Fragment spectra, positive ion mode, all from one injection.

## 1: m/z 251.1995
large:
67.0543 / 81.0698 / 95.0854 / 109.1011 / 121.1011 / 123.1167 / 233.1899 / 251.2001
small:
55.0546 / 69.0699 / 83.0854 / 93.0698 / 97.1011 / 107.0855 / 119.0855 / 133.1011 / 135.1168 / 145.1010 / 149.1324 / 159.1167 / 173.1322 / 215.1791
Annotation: Composition C16H27O2+; not identified further. Likely class: Fatty Acyls. Elutes at 253 s.
Fragment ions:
251.2001 = C16H27O2+ precursor
233.1899 = C16H25O+ (H2O lost)
215.1791 = C16H23+ (2 H2O lost)
173.1322 = C13H17+ (C3H10O2 lost)
149.1324 = C11H17+
135.1168 = C10H15+
133.1011 = C10H13+
123.1167 = C9H15+
121.1011 = C9H13+
119.0855 = C9H11+
109.1011 = C8H13+
107.0855 = C8H11+
97.1011 = C7H13+
95.0854 = C7H11+
93.0698 = C7H9+
83.0854 = C6H11+
81.0698 = C6H9+
69.0699 = C5H9+
67.0543 = C5H7+
55.0546 = C4H7+

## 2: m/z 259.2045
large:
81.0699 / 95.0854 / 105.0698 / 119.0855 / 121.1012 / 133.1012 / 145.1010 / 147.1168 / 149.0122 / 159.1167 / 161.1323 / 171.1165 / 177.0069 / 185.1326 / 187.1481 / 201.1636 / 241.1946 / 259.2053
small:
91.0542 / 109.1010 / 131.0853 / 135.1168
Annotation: Composition C18H27O+; not identified further. Elutes at 246 s.
Fragment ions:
259.2053 = C18H27O+ precursor
241.1946 = C18H25+ (H2O lost)
201.1636 = C15H21+ (C3H6O lost)
187.1481 = C14H19+ (C4H8O lost)
185.1326 = C14H17+ (C4H10O lost)
171.1165 = C13H15+ (C5H12O lost)
161.1323 = C12H17+ (C6H10O lost)
159.1167 = C12H15+
147.1168 = C11H15+
145.1010 = C11H13+
135.1168 = C10H15+
133.1012 = C10H13+
131.0853 = C10H11+
121.1012 = C9H13+
119.0855 = C9H11+
109.1010 = C8H13+
105.0698 = C8H9+
95.0854 = C7H11+
91.0542 = C7H7+
81.0699 = C6H9+

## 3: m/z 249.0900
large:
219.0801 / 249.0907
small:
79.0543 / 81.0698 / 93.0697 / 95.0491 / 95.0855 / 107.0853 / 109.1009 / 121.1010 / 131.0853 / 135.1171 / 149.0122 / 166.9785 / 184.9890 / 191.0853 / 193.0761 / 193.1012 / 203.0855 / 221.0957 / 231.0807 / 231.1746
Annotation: Composition C17H13O2+; not identified further. Elutes at 238 s.
Fragment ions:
249.0907 = C17H13O2+ precursor
221.0957 = C16H13O+ (CO lost)
219.0801 = C16H11O+ (CH2O lost)
203.0855 = C16H11+ (CH2O2 lost)
193.1012 = C15H13+ (C2O2 lost)
191.0853 = C15H11+ (C2H2O2 lost)
95.0491 = C6H7O+

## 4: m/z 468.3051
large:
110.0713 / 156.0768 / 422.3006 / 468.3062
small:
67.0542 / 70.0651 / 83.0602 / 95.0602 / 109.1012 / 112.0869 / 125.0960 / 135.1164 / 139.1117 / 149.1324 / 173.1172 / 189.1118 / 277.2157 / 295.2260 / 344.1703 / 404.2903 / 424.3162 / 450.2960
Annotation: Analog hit: *NC(Cc1cnc[nH]1)C(=O)O with * = one 13:1 alkyl chain | [M+H]+ | delta +132.0423 | +C5H8O4. (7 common, 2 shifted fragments) That gives C24H41N3O6 ([M+H]+). Treat the relationship as a lead only. Elutes at 240 s.
Fragment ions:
468.3062 = C24H42N3O6+ precursor
424.3162 = C23H42N3O4+ (CO2 lost)
422.3006 = C23H40N3O4+ (CH2O2 lost)
189.1118 = C9H17O4+
156.0768 = C6H10N3O2+
112.0869 = C5H10N3+
110.0713 = C5H8N3+
95.0602 = C5H7N2+
83.0602 = C4H7N2+

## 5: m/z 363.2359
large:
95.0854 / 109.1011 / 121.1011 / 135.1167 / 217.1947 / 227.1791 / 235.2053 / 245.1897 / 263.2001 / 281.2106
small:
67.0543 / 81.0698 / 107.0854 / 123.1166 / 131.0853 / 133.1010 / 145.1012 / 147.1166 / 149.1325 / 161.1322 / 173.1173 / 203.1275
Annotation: Composition C18H35O7+; not identified further. Another ion of the same compound would help confirm this. Elutes at 251 s.
Fragment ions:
281.2106 = C17H29O3+ (CH6O4 lost)
263.2001 = C17H27O2+
245.1897 = C17H25O+
235.2053 = C16H27O+
227.1791 = C17H23+
217.1947 = C16H25+
203.1275 = C10H19O4+
173.1173 = C9H17O3+
161.1322 = C12H17+
149.1325 = C11H17+
147.1166 = C11H15+
145.1012 = C11H13+
135.1167 = C10H15+
133.1010 = C10H13+
131.0853 = C10H11+
123.1166 = C9H15+
121.1011 = C9H13+
109.1011 = C8H13+
107.0854 = C8H11+
95.0854 = C7H11+
81.0698 = C6H9+
67.0543 = C5H7+

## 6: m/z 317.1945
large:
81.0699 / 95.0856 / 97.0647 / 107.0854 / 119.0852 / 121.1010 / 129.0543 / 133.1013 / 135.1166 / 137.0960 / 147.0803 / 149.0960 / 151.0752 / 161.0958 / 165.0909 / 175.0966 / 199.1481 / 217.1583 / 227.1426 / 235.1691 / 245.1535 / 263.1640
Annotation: Likely formula C16H28O6 ([M+H]+, ion C16H29O6+). Elutes at 255 s.
Fragment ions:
263.1640 = C16H23O3+ (3 H2O lost)
245.1535 = C16H21O2+ (H8O4 lost)
235.1691 = C15H23O2+ (CH6O4 lost)
227.1426 = C16H19O+ (H10O5 lost)
217.1583 = C15H21O+
199.1481 = C15H19+
175.0966 = C8H15O4+
165.0909 = C10H13O2+
161.0958 = C11H13O+
151.0752 = C9H11O2+
149.0960 = C10H13O+
147.0803 = C10H11O+
137.0960 = C9H13O+
135.1166 = C10H15+
133.1013 = C10H13+
129.0543 = C6H9O3+
121.1010 = C9H13+
119.0852 = C9H11+
107.0854 = C8H11+
97.0647 = C6H9O+
95.0856 = C7H11+
81.0699 = C6H9+

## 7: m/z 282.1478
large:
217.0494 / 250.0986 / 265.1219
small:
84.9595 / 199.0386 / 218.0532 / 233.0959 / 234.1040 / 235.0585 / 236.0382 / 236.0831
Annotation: Composition C18H20NO2+; not identified further. Elutes at 240 s.
Fragment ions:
265.1219 = C18H17O2+ (NH3 lost)
250.0986 = C17H14O2+•
234.1040 = C17H14O+•

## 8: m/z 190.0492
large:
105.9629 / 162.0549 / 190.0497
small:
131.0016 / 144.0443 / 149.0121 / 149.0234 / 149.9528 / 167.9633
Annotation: Likely formula C10H7NO3 ([M+H]+, ion C10H8NO3+). Elutes at 246 s.
Ranked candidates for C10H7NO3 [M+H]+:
Kynurenic acid, O=C(O)c1cc(=O)c2ccccc2[nH]1: 30%
8-hydroxy-2-quinolinecarboxylic acid, O=C(O)c1ccc2cccc(O)c2n1: 7%
none of these: 63%
Fragment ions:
190.0497 = C10H8NO3+ precursor
162.0549 = C9H8NO2+ (CO lost)
149.0234 = C8H5O3+ (C2H3N lost)

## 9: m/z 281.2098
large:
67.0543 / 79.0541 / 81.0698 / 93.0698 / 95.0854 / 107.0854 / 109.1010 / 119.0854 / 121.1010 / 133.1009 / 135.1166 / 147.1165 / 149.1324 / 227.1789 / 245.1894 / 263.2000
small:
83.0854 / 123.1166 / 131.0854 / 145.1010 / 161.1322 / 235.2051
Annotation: Composition C17H29O3+; not identified further. Possibly an in-source product of scan 5. Elutes at 251 s.
Fragment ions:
263.2000 = C17H27O2+ (H2O lost)
245.1894 = C17H25O+ (2 H2O lost)
235.2051 = C16H27O+ (CH2O2 lost)
227.1789 = C17H23+ (3 H2O lost)
161.1322 = C12H17+
149.1324 = C11H17+
147.1165 = C11H15+
145.1010 = C11H13+
135.1166 = C10H15+
133.1009 = C10H13+
131.0854 = C10H11+
123.1166 = C9H15+
121.1010 = C9H13+
119.0854 = C9H11+
109.1010 = C8H13+
107.0854 = C8H11+
95.0854 = C7H11+
93.0698 = C7H9+
83.0854 = C6H11+
81.0698 = C6H9+
79.0541 = C6H7+
67.0543 = C5H7+

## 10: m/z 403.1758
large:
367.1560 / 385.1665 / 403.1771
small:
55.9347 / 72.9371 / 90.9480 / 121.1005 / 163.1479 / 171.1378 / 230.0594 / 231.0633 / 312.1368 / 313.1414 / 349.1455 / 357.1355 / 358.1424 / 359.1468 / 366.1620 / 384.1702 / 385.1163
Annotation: Formula only (level 4): C20H23FN4O4, [M+H]+. Elutes at 247 s.
Fragment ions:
403.1771 = C20H24FN4O4+ precursor
385.1665 = C20H22FN4O3+ (H2O lost)
367.1560 = C20H20FN4O2+ (2 H2O lost)
349.1455 = C20H18FN4O+ (3 H2O lost)

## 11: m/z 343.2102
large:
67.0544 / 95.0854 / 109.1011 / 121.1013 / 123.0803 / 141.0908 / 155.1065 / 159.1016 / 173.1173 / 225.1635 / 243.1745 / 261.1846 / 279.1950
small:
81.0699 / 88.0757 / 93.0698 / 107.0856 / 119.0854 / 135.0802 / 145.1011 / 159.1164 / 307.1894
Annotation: Composition C18H31O6+; not identified further. Elutes at 257 s.
Fragment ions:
307.1894 = C18H27O4+ (2 H2O lost)
279.1950 = C17H27O3+ (CH2O2 + H2O lost)
261.1846 = C17H25O2+ (CH6O4 lost)
243.1745 = C17H23O+
225.1635 = C17H21+
173.1173 = C9H17O3+
159.1164 = C12H15+
159.1016 = C8H15O3+
155.1065 = C9H15O2+
145.1011 = C11H13+
141.0908 = C8H13O2+
135.0802 = C9H11O+
123.0803 = C8H11O+
121.1013 = C9H13+
119.0854 = C9H11+
109.1011 = C8H13+
107.0856 = C8H11+
95.0854 = C7H11+
93.0698 = C7H9+
81.0699 = C6H9+
67.0544 = C5H7+

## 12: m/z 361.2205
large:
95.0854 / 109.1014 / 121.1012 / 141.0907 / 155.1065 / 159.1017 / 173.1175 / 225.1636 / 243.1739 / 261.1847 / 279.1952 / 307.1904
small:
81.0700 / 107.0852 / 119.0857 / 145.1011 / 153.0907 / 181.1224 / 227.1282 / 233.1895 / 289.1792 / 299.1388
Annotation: Likely formula C18H32O7 ([M+H]+, ion C18H33O7+). Elutes at 257 s.
Fragment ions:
307.1904 = C18H27O4+ (3 H2O lost)
289.1792 = C18H25O3+ (H8O4 lost)
279.1952 = C17H27O3+ (CH6O4 lost)
261.1847 = C17H25O2+
243.1739 = C17H23O+
233.1895 = C16H25O+
227.1282 = C12H19O4+
225.1636 = C17H21+
181.1224 = C11H17O2+
173.1175 = C9H17O3+
159.1017 = C8H15O3+
155.1065 = C9H15O2+
153.0907 = C9H13O2+
145.1011 = C11H13+
141.0907 = C8H13O2+
121.1012 = C9H13+
119.0857 = C9H11+
109.1014 = C8H13+
107.0852 = C8H11+
95.0854 = C7H11+
81.0700 = C6H9+

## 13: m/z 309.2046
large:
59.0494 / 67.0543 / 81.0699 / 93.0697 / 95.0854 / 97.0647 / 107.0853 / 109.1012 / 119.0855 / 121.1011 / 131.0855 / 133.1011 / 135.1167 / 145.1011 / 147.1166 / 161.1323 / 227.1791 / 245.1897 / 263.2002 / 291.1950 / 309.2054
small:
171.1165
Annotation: Ion formula probably C18H29O4+. Elutes at 252 s.
Fragment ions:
309.2054 = C18H29O4+ precursor
291.1950 = C18H27O3+ (H2O lost)
263.2002 = C17H27O2+ (CH2O2 lost)
245.1897 = C17H25O+ (CH2O2 + H2O lost)
227.1791 = C17H23+ (CH6O4 lost)
161.1323 = C12H17+
147.1166 = C11H15+
145.1011 = C11H13+
135.1167 = C10H15+
133.1011 = C10H13+
131.0855 = C10H11+
121.1011 = C9H13+
119.0855 = C9H11+
109.1012 = C8H13+
107.0853 = C8H11+
97.0647 = C6H9O+
95.0854 = C7H11+
93.0697 = C7H9+
81.0699 = C6H9+
67.0543 = C5H7+
59.0494 = C3H7O+

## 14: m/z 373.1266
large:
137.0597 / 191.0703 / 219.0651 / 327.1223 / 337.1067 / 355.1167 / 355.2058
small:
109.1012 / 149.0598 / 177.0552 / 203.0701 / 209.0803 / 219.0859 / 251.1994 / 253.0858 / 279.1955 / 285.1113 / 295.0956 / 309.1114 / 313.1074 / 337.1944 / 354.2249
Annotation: Composition C20H21O7+; not identified further. Elutes at 241 s.
Fragment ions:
355.1167 = C20H19O6+ (H2O lost)
337.1067 = C20H17O5+ (2 H2O lost)
327.1223 = C19H19O5+ (CH2O2 lost)
309.1114 = C19H17O4+ (CH2O2 + H2O lost)
295.0956 = C18H15O4+ (C2H6O3 lost)
285.1113 = C17H17O4+ (C3H4O3 lost)
219.0651 = C12H11O4+
209.0803 = C11H13O4+
203.0701 = C12H11O3+
191.0703 = C11H11O3+
137.0597 = C8H9O2+

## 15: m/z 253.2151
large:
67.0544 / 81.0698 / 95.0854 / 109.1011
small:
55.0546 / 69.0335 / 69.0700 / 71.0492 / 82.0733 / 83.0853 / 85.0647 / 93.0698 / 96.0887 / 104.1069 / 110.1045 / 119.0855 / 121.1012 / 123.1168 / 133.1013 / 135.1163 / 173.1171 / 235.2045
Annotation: Composition C16H29O2+; not identified further. Elutes at 252 s.
Fragment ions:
235.2045 = C16H27O+ (H2O lost)
135.1163 = C10H15+
133.1013 = C10H13+
123.1168 = C9H15+
121.1012 = C9H13+
119.0855 = C9H11+
109.1011 = C8H13+
95.0854 = C7H11+
93.0698 = C7H9+
85.0647 = C5H9O+
83.0853 = C6H11+
81.0698 = C6H9+
71.0492 = C4H7O+
69.0700 = C5H9+
69.0335 = C4H5O+
67.0544 = C5H7+
55.0546 = C4H7+

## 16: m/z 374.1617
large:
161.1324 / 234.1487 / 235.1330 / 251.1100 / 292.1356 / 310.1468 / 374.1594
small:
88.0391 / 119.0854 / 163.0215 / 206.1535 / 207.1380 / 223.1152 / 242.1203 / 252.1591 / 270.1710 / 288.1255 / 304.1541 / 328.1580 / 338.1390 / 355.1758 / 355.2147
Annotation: Ion formula probably C17H28NO6S+. Elutes at 231 s.
Fragment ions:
374.1594 = C17H28NO6S+ precursor
328.1580 = C16H26NO4S+ (CH2O2 lost)
310.1468 = C16H24NO3S+ (CH2O2 + H2O lost)
304.1541 = C17H22NO4+ (H6O2S lost)
292.1356 = C16H22NO2S+ (CH6O4 lost)
288.1255 = C13H22NO4S+ (C4H6O2 lost)
252.1591 = C14H22NO3+
251.1100 = C14H19O2S+
242.1203 = C12H20NO2S+
235.1330 = C14H19O3+
234.1487 = C14H20NO2+
223.1152 = C13H19OS+
207.1380 = C13H19O2+
206.1535 = C13H20NO+
163.0215 = C9H7OS+
161.1324 = C12H17+
119.0854 = C9H11+
88.0391 = C3H6NO2+

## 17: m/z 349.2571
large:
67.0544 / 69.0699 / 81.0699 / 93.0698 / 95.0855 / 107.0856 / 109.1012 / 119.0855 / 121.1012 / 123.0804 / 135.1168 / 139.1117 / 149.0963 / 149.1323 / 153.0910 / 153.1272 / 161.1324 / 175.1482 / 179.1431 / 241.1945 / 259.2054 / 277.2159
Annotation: Likely formula C18H36O6 ([M+H]+, ion C18H37O6+). Likely class: Fatty Acyls. Elutes at 232 s.
Ranked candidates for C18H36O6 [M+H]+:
9,10,12,13-Tetrahydroxyoctadecanoic acid, CCCCCC(O)C(O)CC(O)C(O)CCCCCCCC(=O)O: 18%
O=C(O)CCCCCCCC(O)CCC(O)C(O)CCCCCO (in silico): 5%
none of these: 77%
Fragment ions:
277.2159 = C18H29O2+ (H8O4 lost)
259.2054 = C18H27O+ (H10O5 lost)
179.1431 = C12H19O+
175.1482 = C13H19+
161.1324 = C12H17+
153.1272 = C10H17O+
153.0910 = C9H13O2+
149.1323 = C11H17+
149.0963 = C10H13O+
139.1117 = C9H15O+
135.1168 = C10H15+
123.0804 = C8H11O+
121.1012 = C9H13+
119.0855 = C9H11+
109.1012 = C8H13+
107.0856 = C8H11+
95.0855 = C7H11+
93.0698 = C7H9+
81.0699 = C6H9+
69.0699 = C5H9+
67.0544 = C5H7+

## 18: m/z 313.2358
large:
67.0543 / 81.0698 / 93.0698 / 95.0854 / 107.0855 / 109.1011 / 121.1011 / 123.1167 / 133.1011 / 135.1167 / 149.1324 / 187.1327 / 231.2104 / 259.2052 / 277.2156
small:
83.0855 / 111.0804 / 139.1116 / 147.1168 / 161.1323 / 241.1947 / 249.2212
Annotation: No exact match. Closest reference: FA 18:2;O3 ([M+H-H2O]+ 311.2217), shifted by +2.0157 (+H2). (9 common, 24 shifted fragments) That gives C18H33O4+. Likely change: two more hydrogens (a reduced form). The scaffold is a hypothesis. Elutes at 246 s.
Fragment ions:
277.2156 = C18H29O2+ (2 H2O lost)
259.2052 = C18H27O+ (3 H2O lost)
241.1947 = C18H25+ (H8O4 lost)
231.2104 = C17H27+ (CH6O4 lost)
161.1323 = C12H17+
149.1324 = C11H17+
147.1168 = C11H15+
139.1116 = C9H15O+
135.1167 = C10H15+
133.1011 = C10H13+
123.1167 = C9H15+
121.1011 = C9H13+
111.0804 = C7H11O+
109.1011 = C8H13+
107.0855 = C8H11+
95.0854 = C7H11+
93.0698 = C7H9+
83.0855 = C6H11+
81.0698 = C6H9+
67.0543 = C5H7+

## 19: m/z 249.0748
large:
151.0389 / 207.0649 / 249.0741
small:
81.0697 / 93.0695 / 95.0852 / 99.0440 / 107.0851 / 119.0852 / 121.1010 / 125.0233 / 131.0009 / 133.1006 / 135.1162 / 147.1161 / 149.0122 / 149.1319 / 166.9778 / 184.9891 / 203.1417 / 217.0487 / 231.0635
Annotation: Likely formula C13H12O5 ([M+H]+, ion C13H13O5+). Elutes at 240 s.
Ranked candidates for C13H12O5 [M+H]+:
Aloenin aglycone, COc1cc(-c2c(C)cc(O)cc2O)oc(=O)c1: 28%
6-(2,6-dimethoxyphenyl)-4-hydroxypyran-2-one, COc1cccc(OC)c1-c1cc(O)cc(=O)o1: 5%
none of these: 67%
Fragment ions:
249.0741 = C13H13O5+ precursor
207.0649 = C11H11O4+ (C2H2O lost)
151.0389 = C8H7O3+ (C5H6O2 lost)
125.0233 = C6H5O3+
99.0440 = C5H7O2+

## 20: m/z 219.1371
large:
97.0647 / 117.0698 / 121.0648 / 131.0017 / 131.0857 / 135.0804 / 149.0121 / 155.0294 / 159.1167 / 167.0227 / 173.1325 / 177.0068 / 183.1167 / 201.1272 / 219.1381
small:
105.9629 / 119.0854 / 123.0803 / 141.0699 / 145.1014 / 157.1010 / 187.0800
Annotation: Composition C14H19O2+; not identified further. Elutes at 255 s.
Fragment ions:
219.1381 = C14H19O2+ precursor
201.1272 = C14H17O+ (H2O lost)
183.1167 = C14H15+ (2 H2O lost)
173.1325 = C13H17+ (CH2O2 lost)
159.1167 = C12H15+ (C2H4O2 lost)
157.1010 = C12H13+ (C2H6O2 lost)
145.1014 = C11H13+ (C3H6O2 lost)
141.0699 = C11H9+ (C3H10O2 lost)
135.0804 = C9H11O+ (C5H8O lost)
131.0857 = C10H11+ (C4H8O2 lost)
123.0803 = C8H11O+ (C6H8O lost)
121.0648 = C8H9O+ (C6H10O lost)
119.0854 = C9H11+
117.0698 = C9H9+
97.0647 = C6H9O+

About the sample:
Organism or sample type: Varecia variegata
Acquired on: Q Exactive
Run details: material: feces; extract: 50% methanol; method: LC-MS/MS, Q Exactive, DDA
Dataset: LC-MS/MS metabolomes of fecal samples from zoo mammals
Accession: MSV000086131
